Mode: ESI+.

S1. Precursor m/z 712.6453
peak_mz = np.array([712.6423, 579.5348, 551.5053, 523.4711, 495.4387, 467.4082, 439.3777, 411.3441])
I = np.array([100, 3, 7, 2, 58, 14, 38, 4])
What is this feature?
triacylglycerol; TG 40:0; C43H82O6; [M+NH4]+. RT 569 s.
Annotated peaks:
  712.6423 = C43H86NO6+ precursor
  579.5348 = C37H71O4+ loss of C6H15NO2
  551.5053 = C35H67O4+ loss of C8H19NO2
  495.4387 = C31H59O4+
  467.4082 = C29H55O4+
  439.3777 = C27H51O4+
  411.3441 = C25H47O4+

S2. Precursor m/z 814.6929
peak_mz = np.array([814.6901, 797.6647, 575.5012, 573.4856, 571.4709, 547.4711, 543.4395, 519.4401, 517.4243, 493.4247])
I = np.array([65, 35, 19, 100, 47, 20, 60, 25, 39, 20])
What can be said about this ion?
Lipid: TG 48:5 (C51H88O6, [M+NH4]+). RT 570 s.
Annotated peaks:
  814.6901 = C51H92NO6+ precursor
  797.6647 = C51H89O6+ loss of NH3
  575.5012 = C37H67O4+
  573.4856 = C37H65O4+
  571.4709 = C37H63O4+
  547.4711 = C35H63O4+
  543.4395 = C35H59O4+
  519.4401 = C33H59O4+
  517.4243 = C33H57O4+
  493.4247 = C31H57O4+

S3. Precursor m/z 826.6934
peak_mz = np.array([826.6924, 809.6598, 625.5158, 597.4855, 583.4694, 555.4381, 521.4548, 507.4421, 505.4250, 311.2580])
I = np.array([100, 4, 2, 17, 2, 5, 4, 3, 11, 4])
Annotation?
Level 3: TG 49:6 | C52H88O6 | [M+NH4]+. Only the total of carbons and double bonds is known. RT 570 s.
Annotated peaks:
  826.6924 = C52H92NO6+ precursor
  809.6598 = C52H89O6+ loss of NH3
  625.5158 = C41H69O4+
  597.4855 = C39H65O4+
  583.4694 = C38H63O4+
  555.4381 = C36H59O4+
  521.4548 = C33H61O4+
  507.4421 = C32H59O4+
  505.4250 = C32H57O4+
  311.2580 = C19H35O3+

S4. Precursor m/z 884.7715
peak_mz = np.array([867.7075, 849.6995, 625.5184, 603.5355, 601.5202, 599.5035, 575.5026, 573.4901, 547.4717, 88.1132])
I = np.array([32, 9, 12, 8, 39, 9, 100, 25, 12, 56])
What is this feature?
Ion formula C56H102NO6+; adduct and structure open. Class: Glycerolipids. Confidence 0.99. RT 571 s.
Annotated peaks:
  625.5184 = C41H69O4+
  603.5355 = C39H71O4+
  601.5202 = C39H69O4+
  599.5035 = C39H67O4+
  575.5026 = C37H67O4+
  573.4901 = C37H65O4+
  547.4717 = C35H63O4+

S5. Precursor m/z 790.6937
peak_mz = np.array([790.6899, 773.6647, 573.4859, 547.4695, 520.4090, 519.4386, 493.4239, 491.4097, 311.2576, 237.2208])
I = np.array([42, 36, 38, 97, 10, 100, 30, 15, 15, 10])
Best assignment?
Lipid: TG 46:3 (C49H88O6, [M+NH4]+). RT 574 s.
Annotated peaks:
  790.6899 = C49H92NO6+ precursor
  773.6647 = C49H89O6+ loss of NH3
  573.4859 = C37H65O4+
  547.4695 = C35H63O4+
  519.4386 = C33H59O4+
  493.4239 = C31H57O4+
  491.4097 = C31H55O4+
  311.2576 = C19H35O3+
  237.2208 = C16H29O+

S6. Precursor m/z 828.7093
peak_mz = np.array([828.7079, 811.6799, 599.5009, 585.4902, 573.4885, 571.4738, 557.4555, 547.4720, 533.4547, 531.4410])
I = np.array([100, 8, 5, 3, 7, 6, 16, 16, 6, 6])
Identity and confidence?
Level 3: TG 49:5 | C52H90O6 | [M+NH4]+. Only the total of carbons and double bonds is known. RT 575 s.
Annotated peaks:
  828.7079 = C52H94NO6+ precursor
  811.6799 = C52H91O6+ loss of NH3
  599.5009 = C39H67O4+
  585.4902 = C38H65O4+
  573.4885 = C37H65O4+
  571.4738 = C37H63O4+
  557.4555 = C36H61O4+
  547.4720 = C35H63O4+
  533.4547 = C34H61O4+
  531.4410 = C34H59O4+

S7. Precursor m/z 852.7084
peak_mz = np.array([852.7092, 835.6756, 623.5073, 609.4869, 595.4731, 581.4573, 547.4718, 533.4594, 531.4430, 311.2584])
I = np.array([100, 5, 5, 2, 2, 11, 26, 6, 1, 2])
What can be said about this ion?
Ion formula C54H94NO6+; adduct and structure open. Class: Glycerolipids. Confidence 0.92. RT 575 s.
Annotated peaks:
  852.7092 = C54H94NO6+ precursor
  835.6756 = C54H91O6+ loss of NH3
  623.5073 = C37H69NO6+•
  609.4869 = C40H65O4+
  595.4731 = C39H63O4+
  581.4573 = C38H61O4+
  547.4718 = C35H63O4+
  533.4594 = C37H59NO+•
  311.2584 = C19H35O3+

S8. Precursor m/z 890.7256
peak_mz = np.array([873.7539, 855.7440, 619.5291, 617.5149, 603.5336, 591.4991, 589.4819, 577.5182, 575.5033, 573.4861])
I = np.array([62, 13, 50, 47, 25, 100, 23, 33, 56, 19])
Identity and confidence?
Best ion formula, uncertain: C57H96NO6+. RT 575 s.
Annotated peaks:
  619.5291 = C39H71O5+
  617.5149 = C39H69O5+
  603.5336 = C39H71O4+
  591.4991 = C37H67O5+
  589.4819 = C37H65O5+
  577.5182 = C37H69O4+
  575.5033 = C37H67O4+
  573.4861 = C37H65O4+

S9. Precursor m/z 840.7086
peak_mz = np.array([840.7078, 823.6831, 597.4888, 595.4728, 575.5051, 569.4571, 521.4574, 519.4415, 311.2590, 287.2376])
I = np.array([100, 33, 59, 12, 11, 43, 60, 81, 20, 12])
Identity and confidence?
Lipid: TG 50:6 (C53H90O6, [M+NH4]+). Sum composition; the individual chains are not resolved. RT 577 s.
Annotated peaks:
  840.7078 = C53H94NO6+ precursor
  823.6831 = C53H91O6+ loss of NH3
  597.4888 = C39H65O4+
  595.4728 = C39H63O4+
  569.4571 = C37H61O4+
  521.4574 = C33H61O4+
  519.4415 = C33H59O4+
  311.2590 = C19H35O3+
  287.2376 = C20H31O+

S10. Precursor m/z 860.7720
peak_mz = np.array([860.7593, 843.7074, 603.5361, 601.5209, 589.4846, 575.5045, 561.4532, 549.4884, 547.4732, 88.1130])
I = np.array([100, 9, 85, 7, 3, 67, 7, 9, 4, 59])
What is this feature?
Ion formula C54H102NO6+; adduct and structure open. Class: Glycerolipids. Confidence 0.97. RT 578 s.
Annotated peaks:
  860.7593 = C54H102NO6+ precursor
  603.5361 = C39H71O4+
  601.5209 = C39H69O4+
  575.5045 = C37H67O4+
  561.4532 = C35H61O5+
  549.4884 = C35H65O4+
  547.4732 = C35H63O4+

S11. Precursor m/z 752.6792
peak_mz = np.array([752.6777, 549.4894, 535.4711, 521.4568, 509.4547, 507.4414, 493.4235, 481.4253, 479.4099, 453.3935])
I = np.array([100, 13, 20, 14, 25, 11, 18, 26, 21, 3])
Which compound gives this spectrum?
[M+NH4]+ of TG 43:1, C46H86O6 (rule-based lipid annotation). Only the total of carbons and double bonds is known. RT 579 s.
Annotated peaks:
  752.6777 = C46H90NO6+ precursor
  549.4894 = C35H65O4+
  535.4711 = C34H63O4+
  521.4568 = C33H61O4+
  509.4547 = C32H61O4+
  507.4414 = C32H59O4+
  493.4235 = C31H57O4+
  481.4253 = C30H57O4+
  479.4099 = C30H55O4+
  453.3935 = C28H53O4+

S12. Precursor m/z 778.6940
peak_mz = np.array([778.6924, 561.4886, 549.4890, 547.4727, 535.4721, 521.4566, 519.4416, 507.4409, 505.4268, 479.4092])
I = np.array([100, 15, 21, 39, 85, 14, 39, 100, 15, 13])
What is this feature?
triacylglycerol; TG 45:2; C48H88O6; [M+NH4]+. Sum composition; the individual chains are not resolved. RT 581 s.
Annotated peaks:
  778.6924 = C48H92NO6+ precursor
  561.4886 = C36H65O4+
  549.4890 = C35H65O4+
  547.4727 = C35H63O4+
  535.4721 = C34H63O4+
  521.4566 = C33H61O4+
  519.4416 = C33H59O4+
  507.4409 = C32H59O4+
  505.4268 = C32H57O4+
  479.4092 = C30H55O4+

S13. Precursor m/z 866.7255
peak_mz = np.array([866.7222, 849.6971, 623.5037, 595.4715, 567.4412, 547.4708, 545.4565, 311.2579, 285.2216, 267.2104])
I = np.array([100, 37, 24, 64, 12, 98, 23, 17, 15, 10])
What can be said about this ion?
[M+NH4]+ of TG 52:7, C55H92O6 (rule-based lipid annotation). Only the total of carbons and double bonds is known. RT 582 s.
Annotated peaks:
  866.7222 = C55H96NO6+ precursor
  849.6971 = C55H93O6+ loss of NH3
  623.5037 = C41H67O4+
  595.4715 = C39H63O4+
  567.4412 = C37H59O4+
  547.4708 = C35H63O4+
  545.4565 = C35H61O4+
  311.2579 = C19H35O3+
  285.2216 = C20H29O+
  267.2104 = C20H27+

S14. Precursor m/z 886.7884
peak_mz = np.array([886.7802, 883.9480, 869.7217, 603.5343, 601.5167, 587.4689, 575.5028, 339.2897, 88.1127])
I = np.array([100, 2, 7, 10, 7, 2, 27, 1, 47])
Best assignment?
Ion formula C56H104NO6+; adduct and structure open. Class: Glycerolipids. Confidence 0.96. RT 583 s.
Annotated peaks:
  886.7802 = C56H104NO6+ precursor
  603.5343 = C39H71O4+
  601.5167 = C39H69O4+
  587.4689 = C37H63O5+
  575.5028 = C37H67O4+

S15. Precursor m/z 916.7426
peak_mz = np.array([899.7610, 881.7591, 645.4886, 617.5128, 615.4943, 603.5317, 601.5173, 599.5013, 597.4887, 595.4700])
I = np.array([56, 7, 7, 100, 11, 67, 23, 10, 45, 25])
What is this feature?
triacylglycerol; TG 56:10; C59H94O6; [M+NH4]+. Sum composition; the individual chains are not resolved. RT 583 s.
Annotated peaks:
  645.4886 = C43H65O4+
  617.5128 = C39H69O5+
  615.4943 = C39H67O5+
  603.5317 = C39H71O4+
  601.5173 = C39H69O4+
  599.5013 = C39H67O4+
  597.4887 = C39H65O4+
  595.4700 = C39H63O4+

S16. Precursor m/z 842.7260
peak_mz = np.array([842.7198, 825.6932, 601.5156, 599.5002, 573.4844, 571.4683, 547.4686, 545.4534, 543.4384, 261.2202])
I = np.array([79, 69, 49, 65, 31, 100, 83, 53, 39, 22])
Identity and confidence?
Level 3: TG 50:5 | C53H92O6 | [M+NH4]+. Only the total of carbons and double bonds is known. RT 584 s.
Annotated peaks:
  842.7198 = C53H96NO6+ precursor
  825.6932 = C53H93O6+ loss of NH3
  601.5156 = C39H69O4+
  599.5002 = C39H67O4+
  573.4844 = C37H65O4+
  571.4683 = C37H63O4+
  547.4686 = C35H63O4+
  545.4534 = C35H61O4+
  543.4384 = C35H59O4+
  261.2202 = C18H29O+

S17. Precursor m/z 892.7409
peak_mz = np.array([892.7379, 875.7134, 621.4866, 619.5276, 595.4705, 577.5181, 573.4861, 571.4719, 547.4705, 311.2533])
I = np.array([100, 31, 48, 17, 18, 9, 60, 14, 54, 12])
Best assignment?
triacylglycerol; TG 54:8; C57H94O6; [M+NH4]+. RT 585 s.
Annotated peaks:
  892.7379 = C57H98NO6+ precursor
  875.7134 = C57H95O6+ loss of NH3
  621.4866 = C41H65O4+
  619.5276 = C39H71O5+
  595.4705 = C39H63O4+
  577.5181 = C37H69O4+
  573.4861 = C37H65O4+
  571.4719 = C37H63O4+
  547.4705 = C35H63O4+

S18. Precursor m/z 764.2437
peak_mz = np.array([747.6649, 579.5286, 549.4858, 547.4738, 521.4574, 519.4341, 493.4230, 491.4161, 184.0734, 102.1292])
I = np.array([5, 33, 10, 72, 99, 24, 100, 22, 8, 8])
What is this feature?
No annotation. RT 587 s.

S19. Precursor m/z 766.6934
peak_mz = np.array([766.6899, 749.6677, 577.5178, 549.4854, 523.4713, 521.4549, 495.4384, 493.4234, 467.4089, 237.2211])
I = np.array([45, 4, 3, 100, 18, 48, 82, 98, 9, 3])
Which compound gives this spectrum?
Level 3: TG 44:1 | C47H88O6 | [M+NH4]+. Sum composition; the individual chains are not resolved. RT 587 s.
Annotated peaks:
  766.6899 = C47H92NO6+ precursor
  749.6677 = C47H89O6+ loss of NH3
  549.4854 = C35H65O4+
  523.4713 = C33H63O4+
  521.4549 = C33H61O4+
  495.4384 = C31H59O4+
  493.4234 = C31H57O4+
  467.4089 = C29H55O4+

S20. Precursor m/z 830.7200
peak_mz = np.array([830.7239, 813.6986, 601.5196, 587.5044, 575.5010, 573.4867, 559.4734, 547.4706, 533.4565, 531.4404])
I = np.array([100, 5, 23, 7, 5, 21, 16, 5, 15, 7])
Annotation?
Lipid: TG 49:4 (C52H92O6, [M+NH4]+). RT 589 s.
Annotated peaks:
  830.7239 = C52H96NO6+ precursor
  813.6986 = C52H93O6+ loss of NH3
  601.5196 = C39H69O4+
  587.5044 = C38H67O4+
  575.5010 = C37H67O4+
  573.4867 = C37H65O4+
  559.4734 = C36H63O4+
  547.4706 = C35H63O4+
  533.4565 = C34H61O4+
  531.4404 = C34H59O4+

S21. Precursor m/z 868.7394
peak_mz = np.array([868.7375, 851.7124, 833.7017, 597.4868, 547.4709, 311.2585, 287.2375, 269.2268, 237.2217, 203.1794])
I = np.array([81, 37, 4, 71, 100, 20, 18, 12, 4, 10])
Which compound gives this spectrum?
triacylglycerol; TG 52:6; C55H94O6; [M+NH4]+. RT 590 s.
Annotated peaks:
  868.7375 = C55H98NO6+ precursor
  851.7124 = C55H95O6+ loss of NH3
  833.7017 = C55H93O5+ loss of H2O + NH3
  597.4868 = C39H65O4+
  547.4709 = C35H63O4+
  311.2585 = C19H35O3+
  287.2375 = C20H31O+
  269.2268 = C20H29+
  237.2217 = C16H29O+
  203.1794 = C15H23+

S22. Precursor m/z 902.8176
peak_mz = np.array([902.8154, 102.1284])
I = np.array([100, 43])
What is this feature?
Ion formula C57H108NO6+; adduct and structure open. Class: Glycerolipids. Confidence 0.98. RT 593 s.

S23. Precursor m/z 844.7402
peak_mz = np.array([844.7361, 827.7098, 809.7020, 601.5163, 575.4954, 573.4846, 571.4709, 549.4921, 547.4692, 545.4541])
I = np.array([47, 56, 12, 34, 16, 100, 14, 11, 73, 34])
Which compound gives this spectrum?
[M+NH4]+ of TG 50:4, C53H94O6 (rule-based lipid annotation). Sum composition; the individual chains are not resolved. RT 595 s.
Annotated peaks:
  844.7361 = C53H98NO6+ precursor
  827.7098 = C53H95O6+ loss of NH3
  809.7020 = C53H93O5+ loss of H2O + NH3
  601.5163 = C39H69O4+
  573.4846 = C37H65O4+
  571.4709 = C37H63O4+
  547.4692 = C35H63O4+
  545.4541 = C35H61O4+

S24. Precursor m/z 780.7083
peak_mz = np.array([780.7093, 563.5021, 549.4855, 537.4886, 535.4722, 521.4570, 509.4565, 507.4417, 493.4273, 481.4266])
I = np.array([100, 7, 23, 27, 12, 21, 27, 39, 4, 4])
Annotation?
Lipid: TG 45:1 (C48H90O6, [M+NH4]+). RT 597 s.
Annotated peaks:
  780.7093 = C48H94NO6+ precursor
  563.5021 = C36H67O4+
  549.4855 = C35H65O4+
  537.4886 = C34H65O4+
  535.4722 = C34H63O4+
  521.4570 = C33H61O4+
  509.4565 = C32H61O4+
  507.4417 = C32H59O4+
  493.4273 = C31H57O4+
  481.4266 = C30H57O4+

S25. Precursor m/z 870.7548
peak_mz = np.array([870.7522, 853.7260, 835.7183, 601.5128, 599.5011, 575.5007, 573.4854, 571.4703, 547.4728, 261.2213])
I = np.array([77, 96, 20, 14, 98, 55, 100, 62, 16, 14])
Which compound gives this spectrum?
Lipid: TG 52:5 (C55H96O6, [M+NH4]+). Sum composition; the individual chains are not resolved. RT 597 s.
Annotated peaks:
  870.7522 = C55H100NO6+ precursor
  853.7260 = C55H97O6+ loss of NH3
  835.7183 = C55H95O5+ loss of H2O + NH3
  599.5011 = C39H67O4+
  575.5007 = C37H67O4+
  573.4854 = C37H65O4+
  571.4703 = C37H63O4+
  547.4728 = C35H63O4+
  261.2213 = C18H29O+

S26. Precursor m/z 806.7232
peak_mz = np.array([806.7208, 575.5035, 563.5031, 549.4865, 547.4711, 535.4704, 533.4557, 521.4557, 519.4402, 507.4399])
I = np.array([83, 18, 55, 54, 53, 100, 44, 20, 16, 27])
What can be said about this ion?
Level 3: TG 47:2 | C50H92O6 | [M+NH4]+. RT 599 s.
Annotated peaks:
  806.7208 = C50H96NO6+ precursor
  575.5035 = C37H67O4+
  563.5031 = C36H67O4+
  549.4865 = C35H65O4+
  547.4711 = C35H63O4+
  535.4704 = C34H63O4+
  533.4557 = C34H61O4+
  521.4557 = C33H61O4+
  519.4402 = C33H59O4+
  507.4399 = C32H59O4+

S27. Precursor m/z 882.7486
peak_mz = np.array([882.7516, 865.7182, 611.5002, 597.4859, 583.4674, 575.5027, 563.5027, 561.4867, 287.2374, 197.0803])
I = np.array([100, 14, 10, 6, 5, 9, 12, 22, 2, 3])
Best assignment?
Best ion formula, uncertain: C56H100NO6+. RT 599 s.
Annotated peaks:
  882.7516 = C56H100NO6+ precursor
  611.5002 = C40H67O4+
  597.4859 = C39H65O4+
  575.5027 = C37H67O4+
  563.5027 = C36H67O4+
  561.4867 = C36H65O4+
  287.2374 = C20H31O+
  197.0803 = C10H13O4+

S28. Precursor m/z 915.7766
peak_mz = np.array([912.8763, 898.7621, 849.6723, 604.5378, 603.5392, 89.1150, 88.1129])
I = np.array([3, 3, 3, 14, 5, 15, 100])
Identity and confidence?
No annotation. RT 600 s.

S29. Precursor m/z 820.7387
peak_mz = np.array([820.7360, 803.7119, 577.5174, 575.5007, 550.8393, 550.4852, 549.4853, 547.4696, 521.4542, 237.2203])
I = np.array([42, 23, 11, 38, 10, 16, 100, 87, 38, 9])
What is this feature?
Level 3: TG 48:2 | C51H94O6 | [M+NH4]+. Sum composition; the individual chains are not resolved. RT 602 s.
Annotated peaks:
  820.7360 = C51H98NO6+ precursor
  803.7119 = C51H95O6+ loss of NH3
  577.5174 = C37H69O4+
  575.5007 = C37H67O4+
  550.4852 = C34H64NO4+
  549.4853 = C35H65O4+
  547.4696 = C35H63O4+
  521.4542 = C33H61O4+
  237.2203 = C16H29O+

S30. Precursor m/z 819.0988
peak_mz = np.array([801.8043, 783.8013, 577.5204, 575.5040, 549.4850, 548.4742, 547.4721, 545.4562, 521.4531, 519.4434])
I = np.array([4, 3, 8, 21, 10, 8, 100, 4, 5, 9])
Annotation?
Not annotated. RT 604 s.

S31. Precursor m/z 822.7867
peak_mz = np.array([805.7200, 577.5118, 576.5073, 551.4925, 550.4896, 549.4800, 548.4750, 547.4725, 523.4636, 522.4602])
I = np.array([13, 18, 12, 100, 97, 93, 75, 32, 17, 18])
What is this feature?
Unassigned. RT 604 s.

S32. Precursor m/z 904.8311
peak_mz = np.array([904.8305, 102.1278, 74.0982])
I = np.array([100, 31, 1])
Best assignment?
Ion formula C57H110NO6+; adduct and structure open. Confidence 0.94. RT 606 s.

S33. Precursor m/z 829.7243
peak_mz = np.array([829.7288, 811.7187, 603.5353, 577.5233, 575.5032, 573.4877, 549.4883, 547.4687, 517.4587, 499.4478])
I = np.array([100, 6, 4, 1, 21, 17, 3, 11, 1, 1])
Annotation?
C53H97O6+; most likely C53H96O6 as [M+H]+. No structure assigned. Class: Glycerolipids. Confidence 0.98. RT 609 s.
Annotated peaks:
  829.7288 = C53H97O6+ precursor
  811.7187 = C53H95O5+ loss of H2O
  603.5353 = C39H71O4+
  575.5032 = C37H67O4+
  573.4877 = C37H65O4+
  549.4883 = C35H65O4+
  547.4687 = C35H63O4+
  517.4587 = C34H61O3+
  499.4478 = C34H59O2+

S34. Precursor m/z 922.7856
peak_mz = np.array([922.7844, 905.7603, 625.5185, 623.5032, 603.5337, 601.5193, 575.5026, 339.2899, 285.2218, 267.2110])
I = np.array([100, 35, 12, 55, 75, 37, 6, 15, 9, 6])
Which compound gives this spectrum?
Level 3: TG 56:7 | C59H100O6 | [M+NH4]+. RT 612 s.
Annotated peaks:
  922.7844 = C59H104NO6+ precursor
  905.7603 = C59H101O6+ loss of NH3
  625.5185 = C41H69O4+
  623.5032 = C41H67O4+
  603.5337 = C39H71O4+
  601.5193 = C39H69O4+
  575.5026 = C37H67O4+
  339.2899 = C21H39O3+
  285.2218 = C20H29O+
  267.2110 = C20H27+

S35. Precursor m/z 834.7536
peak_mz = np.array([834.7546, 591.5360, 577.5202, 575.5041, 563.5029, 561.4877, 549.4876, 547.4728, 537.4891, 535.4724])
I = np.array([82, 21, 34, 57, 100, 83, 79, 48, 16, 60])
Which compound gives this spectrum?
Level 3: TG 49:2 | C52H96O6 | [M+NH4]+. Sum composition; the individual chains are not resolved. RT 614 s.
Annotated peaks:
  834.7546 = C52H100NO6+ precursor
  591.5360 = C38H71O4+
  577.5202 = C37H69O4+
  575.5041 = C37H67O4+
  563.5029 = C36H67O4+
  561.4877 = C36H65O4+
  549.4876 = C35H65O4+
  547.4728 = C35H63O4+
  537.4891 = C34H65O4+
  535.4724 = C34H63O4+

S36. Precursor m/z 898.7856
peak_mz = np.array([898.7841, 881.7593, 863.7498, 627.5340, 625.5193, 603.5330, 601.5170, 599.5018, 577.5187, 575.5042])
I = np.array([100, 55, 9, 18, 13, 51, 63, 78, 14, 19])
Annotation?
Level 3: TG 54:5 | C57H100O6 | [M+NH4]+. Sum composition; the individual chains are not resolved. RT 616 s.
Annotated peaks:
  898.7841 = C57H104NO6+ precursor
  881.7593 = C57H101O6+ loss of NH3
  863.7498 = C57H99O5+ loss of H2O + NH3
  627.5340 = C41H71O4+
  625.5193 = C41H69O4+
  603.5330 = C39H71O4+
  601.5170 = C39H69O4+
  599.5018 = C39H67O4+
  577.5187 = C37H69O4+
  575.5042 = C37H67O4+

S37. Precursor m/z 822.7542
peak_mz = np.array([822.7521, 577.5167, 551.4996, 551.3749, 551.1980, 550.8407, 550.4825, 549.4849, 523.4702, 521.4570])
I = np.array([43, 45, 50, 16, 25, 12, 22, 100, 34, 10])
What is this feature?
Ion formula C51H100NO6+; adduct and structure open. Class: Glycerolipids. Confidence 1.00. RT 616 s.
Annotated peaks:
  822.7521 = C51H100NO6+ precursor
  577.5167 = C37H69O4+
  551.4996 = C35H67O4+
  550.4825 = C34H64NO4+
  549.4849 = C35H65O4+
  523.4702 = C33H63O4+
  521.4570 = C33H61O4+

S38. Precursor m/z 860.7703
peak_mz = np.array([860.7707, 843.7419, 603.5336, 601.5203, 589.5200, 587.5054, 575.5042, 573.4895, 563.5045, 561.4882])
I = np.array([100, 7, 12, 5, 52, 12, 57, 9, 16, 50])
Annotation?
Level 3: TG 51:3 | C54H98O6 | [M+NH4]+. Sum composition; the individual chains are not resolved. RT 617 s.
Annotated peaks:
  860.7707 = C54H102NO6+ precursor
  843.7419 = C54H99O6+ loss of NH3
  603.5336 = C39H71O4+
  601.5203 = C39H69O4+
  589.5200 = C38H69O4+
  587.5054 = C38H67O4+
  575.5042 = C37H67O4+
  573.4895 = C37H65O4+
  563.5045 = C36H67O4+
  561.4882 = C36H65O4+

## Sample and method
Species: Aedes albopictus
Method: QTOF positive mode
Material: eggs
Time: 11 days post-oviposition
Treatment: short day photoperiod (8h light:16h dark), diapause
Project: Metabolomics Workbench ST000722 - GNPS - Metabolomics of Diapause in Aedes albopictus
